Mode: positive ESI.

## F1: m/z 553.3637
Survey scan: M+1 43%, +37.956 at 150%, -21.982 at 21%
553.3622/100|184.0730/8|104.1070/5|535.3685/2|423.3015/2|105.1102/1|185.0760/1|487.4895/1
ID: No confident match or formula. Retention time: 256 s. Energy setting: 25.

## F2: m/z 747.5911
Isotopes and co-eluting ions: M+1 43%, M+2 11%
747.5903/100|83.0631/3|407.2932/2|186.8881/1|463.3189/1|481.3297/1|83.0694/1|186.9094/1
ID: Not annotated. Retention time: 256 s. Energy setting: 25.

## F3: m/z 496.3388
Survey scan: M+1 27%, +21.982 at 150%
184.0729/100 "C5H15NO4P+"|104.1071/64 "C5H14NO+"|496.3385/37 "precursor"|478.3277/13|86.0967/6 "C5H12N+"
ID: [M+H]+ of LPC 16:0, C24H50NO7P (rule-based lipid annotation). Branching and the place of the chain on the backbone are not determined. Retention time: 257 s. Energy setting: 25.

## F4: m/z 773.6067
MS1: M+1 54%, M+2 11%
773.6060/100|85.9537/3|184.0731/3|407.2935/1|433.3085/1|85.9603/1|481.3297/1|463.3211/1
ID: Not annotated. Retention time: 257 s. Energy setting: 25.

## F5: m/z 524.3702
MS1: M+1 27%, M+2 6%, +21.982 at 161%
184.0729/100 "C5H15NO4P+"|104.1072/74 "C5H14NO+"|524.3701/45 "precursor"|506.3594/15 "C26H53NO6P+ (H2O lost)"|86.0969/5 "C5H12N+"
ID: [M+H]+ of LPC 18:0, C26H54NO7P (rule-based lipid annotation). Retention time: 258 s. Energy setting: 25.

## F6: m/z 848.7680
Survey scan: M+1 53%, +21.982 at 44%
575.5020/100 "C37H67O4+"|551.5021/34 "C35H67O4+"|549.4860/19|184.0730/17|577.5166/17|95.0857/11 "C7H11+"|81.0702/8 "C6H9+"|239.2363/7 "C16H31O+"|83.0859/6 "C6H11+"|109.1014/6 "C8H13+"|123.1168/5 "C9H15+"|263.2359/5|97.1015/4 "C7H13+"|85.1015/4 "C6H13+"|603.5308/3|121.1012/3
ID: Level 3: TG 50:2 | C53H98O6 | [M+NH4]+. Retention time: 258 s. Energy setting: 25.

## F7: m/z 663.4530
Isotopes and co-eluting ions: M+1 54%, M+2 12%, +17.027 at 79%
495.2649/100 "C30H40O4P+"|551.3271/71 "C34H48O4P+"|607.3901/41 "C38H56O4P+ (C4H8 lost)"|439.2018/20|663.4564/14 "precursor"
ID: [M+H]+, C42H63O4P, CC(C)(C)c1ccc(OP(=O)(Oc2ccc(C(C)(C)C)cc2C(C)(C)C)Oc2ccc(C(C)(C)C)cc2C(C)(C)C)c(C(C)(C)C)c1, Tris(2,4-di-tert-butylphenyl)phosphate [level 2]. Belongs to Organic phosphoric acids and derivatives. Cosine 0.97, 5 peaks. Retention time: 259 s. Energy setting: 25.

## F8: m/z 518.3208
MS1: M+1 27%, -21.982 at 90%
459.2469/100|104.1071/74 "C5H14NO+"|518.3200/33 "precursor"|146.9814/14 "C2H5NaO4P+"|86.0968/10 "C5H12N+"|313.2726/10
ID: [M+Na]+ of LPC 16:0, C24H50NO7P; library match, given at the level the spectrum supports. Compound class: lysophosphatidylcholine. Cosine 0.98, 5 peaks. Retention time: 259 s. Energy setting: 25.

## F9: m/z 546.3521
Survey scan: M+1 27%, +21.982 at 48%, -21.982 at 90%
487.2780/100|104.1071/80 "C5H14NO+"|546.3509/31 "precursor"|146.9814/10 "C2H5NaO4P+"|86.0968/10 "C5H12N+"|341.3037/7|184.0730/6
ID: C26H54NO7P, seen as [M+Na]+: LPC 18:0. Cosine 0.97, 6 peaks. Retention time: 259 s. Energy setting: 25.

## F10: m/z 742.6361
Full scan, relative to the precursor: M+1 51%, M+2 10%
441.3375/100 "C29H45O3+"|707.5981/41 "C47H79O4+ (H2O + NH3 lost)"|157.0663/26|341.3040/23|607.5648/15 "C39H75O4+"|101.0406/11|385.3109/5 "C26H41O2+"|175.0768/5|95.0857/5 "C7H11+"|440.3402/5|97.1015/4|267.2669/4|109.1013/3|83.0859/3|81.0702/3
ID: Fragments are those of a diacylglycerol. Mass fits DG 18:0_26:6, C47H80O5, as [M+NH4]+. Double-bond positions are not determined. Retention time: 261 s. Energy setting: 25.

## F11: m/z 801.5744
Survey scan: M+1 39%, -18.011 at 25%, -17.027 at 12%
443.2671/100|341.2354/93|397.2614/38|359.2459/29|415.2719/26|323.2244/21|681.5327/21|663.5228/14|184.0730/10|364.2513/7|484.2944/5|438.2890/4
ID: Unassigned. Retention time: 261 s. Energy setting: 25.

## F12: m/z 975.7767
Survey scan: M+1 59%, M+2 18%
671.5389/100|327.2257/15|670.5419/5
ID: Unknown. Retention time: 261 s. Energy setting: 25.

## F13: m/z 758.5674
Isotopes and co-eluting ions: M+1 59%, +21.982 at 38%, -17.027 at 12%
184.0729/100 "C5H15NO4P+"|758.5743/5 "precursor"|86.0967/4
ID: [M+H]+ of PC 34:2, C42H80NO8P. Retention time: 262 s. Energy setting: 25.

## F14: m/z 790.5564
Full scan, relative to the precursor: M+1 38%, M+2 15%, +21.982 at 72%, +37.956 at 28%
184.0729/100 "C5H15NO4P+"|790.5618/9 "precursor"|86.0968/4
ID: C42H81NO10P+; most likely C42H80NO10P as [M+H]+. No structure assigned. Likely class: Glycerophospholipids. Retention time: 262 s. Energy setting: 25.

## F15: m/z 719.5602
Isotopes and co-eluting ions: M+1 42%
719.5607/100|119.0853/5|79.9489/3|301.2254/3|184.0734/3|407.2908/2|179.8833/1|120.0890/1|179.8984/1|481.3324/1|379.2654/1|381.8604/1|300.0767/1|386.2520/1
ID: No annotation. Retention time: 262 s. Energy setting: 25.

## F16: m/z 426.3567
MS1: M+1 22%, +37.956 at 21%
426.3570/100 "precursor"|85.0287/58 "C4H5O2+"|367.2831/6|301.2086/3|230.2468/3|144.1012/3 "C7H14NO2+"|265.2531/3 "C18H33O+"
ID: CAR 18:1, C25H47NO4, [M+H]+; acylcarnitine by its class-specific fragments. Retention time: 263 s. Energy setting: 25.

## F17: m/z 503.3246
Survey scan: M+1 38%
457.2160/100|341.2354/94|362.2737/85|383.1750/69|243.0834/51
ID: Unknown. Retention time: 263 s. Energy setting: 25.

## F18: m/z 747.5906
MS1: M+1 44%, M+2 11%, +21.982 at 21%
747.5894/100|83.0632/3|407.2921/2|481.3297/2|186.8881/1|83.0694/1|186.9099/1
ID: Unassigned. Retention time: 263 s. Energy setting: 25.

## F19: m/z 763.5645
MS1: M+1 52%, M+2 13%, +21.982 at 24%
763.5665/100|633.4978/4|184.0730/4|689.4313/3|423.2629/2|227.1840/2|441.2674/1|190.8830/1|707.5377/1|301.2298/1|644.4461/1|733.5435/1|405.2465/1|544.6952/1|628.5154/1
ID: No confident match or formula. Retention time: 263 s. Energy setting: 25.

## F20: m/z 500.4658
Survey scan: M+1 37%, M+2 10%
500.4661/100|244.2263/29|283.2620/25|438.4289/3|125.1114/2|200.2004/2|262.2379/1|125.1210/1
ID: No confident match or formula. Retention time: 264 s. Energy setting: 25.

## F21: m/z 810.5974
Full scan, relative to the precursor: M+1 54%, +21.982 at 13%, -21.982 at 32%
184.0728/100 "C5H15NO4P+"|86.0967/4|627.4543/4
ID: phosphatidylcholine; PC 38:4; C46H84NO8P; [M+H]+. Retention time: 264 s. Energy setting: 25.

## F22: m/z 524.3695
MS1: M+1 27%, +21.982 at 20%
184.0728/100 "C5H15NO4P+"|104.1071/74 "C5H14NO+"|524.3696/46 "precursor"|506.3589/14|86.0967/6 "C5H12N+"
ID: Lipid: LPC 18:0 (C26H54NO7P, [M+H]+). The spectrum gives chain length, not branching or attachment site. Retention time: 265 s. Energy setting: 25.

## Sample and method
Source: Mus musculus
MS platform: Thermo Q Exactive Plus Orbitrap
Method: positive mode, reversed phase C18
Time: 3 h NAC
Genotype: wild type
Material: liver
Treatment: 24 h fasting then N-acetylcysteine
This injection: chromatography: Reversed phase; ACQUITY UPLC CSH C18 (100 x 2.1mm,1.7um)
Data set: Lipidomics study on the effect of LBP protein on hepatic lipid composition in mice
